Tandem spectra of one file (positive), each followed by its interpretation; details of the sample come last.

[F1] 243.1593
mz:81.0706 ab:26 "C6H9+"
mz:83.0862 ab:17 "C6H11+"
mz:93.0705 ab:15 "C7H9+"
mz:95.0860 ab:43 "C7H11+"
mz:105.0702 ab:19 "C8H9+"
mz:107.0859 ab:16 "C8H11+"
mz:107.9671 ab:16
mz:109.1016 ab:16 "C8H13+"
mz:119.0858 ab:18 "C9H11+"
mz:121.1016 ab:16 "C9H13+"
mz:123.0806 ab:17 "C8H11O+"
mz:135.1169 ab:17 "C10H15+"
mz:161.1324 ab:66 "C12H17+ (CH6O4 lost)"
mz:171.1167 ab:15 "C13H15+ (H8O4 lost)"
mz:179.1430 ab:25 "C12H19O+ (CH2O2 + H2O lost)"
mz:189.1273 ab:25 "C13H17O+ (3 H2O lost)"
mz:207.1379 ab:15 "C13H19O2+ (2 H2O lost)"
mz:209.1538 ab:33
mz:225.1485 ab:28 "C13H21O3+ (H2O lost)"
mz:226.1798 ab:26
mz:227.1643 ab:19
mz:243.1591 ab:100 "precursor"
Annotation: Composition C13H23O4+; not identified further. tR 4.0 min.

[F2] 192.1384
mz:95.0860 ab:5 "C7H11+ (C5H7NO lost)"
mz:100.0762 ab:5 "C5H10NO+ (C7H8 lost)"
mz:107.0858 ab:5 "C8H11+ (C4H7NO lost)"
mz:107.9603 ab:5
mz:109.1016 ab:4 "C8H13+ (C4H5NO lost)"
mz:110.0091 ab:5
mz:119.0494 ab:100 "C8H7O+ (C4H11N lost)"
mz:120.0529 ab:8
mz:128.0195 ab:40
mz:129.0203 ab:5
mz:133.1012 ab:5 "C10H13+ (C2H5NO lost)"
mz:135.0443 ab:7
mz:135.1169 ab:6 "C10H15+ (C2H3NO lost)"
mz:175.1483 ab:12
mz:192.1384 ab:96 "precursor"
Annotation: Composition C12H18NO+; not identified further. tR 4.0 min.

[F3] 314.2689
mz:57.0707 ab:62 "C4H9+"
mz:67.0550 ab:54 "C5H7+"
mz:69.0706 ab:23 "C5H9+"
mz:71.0862 ab:40 "C5H11+"
mz:74.0971 ab:29
mz:81.0705 ab:91 "C6H9+"
mz:95.0860 ab:75 "C7H11+"
mz:97.1016 ab:21 "C7H13+"
mz:107.0860 ab:23 "C8H11+"
mz:109.1016 ab:47 "C8H13+"
mz:121.1015 ab:55 "C9H13+"
mz:123.1170 ab:34 "C9H15+"
mz:135.1170 ab:30 "C10H15+"
mz:141.1275 ab:32 "C9H17O+"
mz:149.0598 ab:26
mz:155.1430 ab:28 "C10H19O+"
mz:172.1331 ab:24 "C9H18NO2+"
mz:243.2110 ab:25 "C18H27+ (H9NO3 lost)"
mz:261.2213 ab:42 "C18H29O+ (2 H2O + NH3 lost)"
mz:279.2318 ab:100 "C18H31O2+ (H2O + NH3 lost)"
mz:280.2350 ab:20
mz:296.2583 ab:39 "C18H34NO2+ (H2O lost)"
Annotation: Composition C18H36NO3+; not identified further. tR 4.1 min.

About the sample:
Mass spectrometer: Q Exactive
Study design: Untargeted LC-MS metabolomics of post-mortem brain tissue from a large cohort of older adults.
Run type: blank
Title: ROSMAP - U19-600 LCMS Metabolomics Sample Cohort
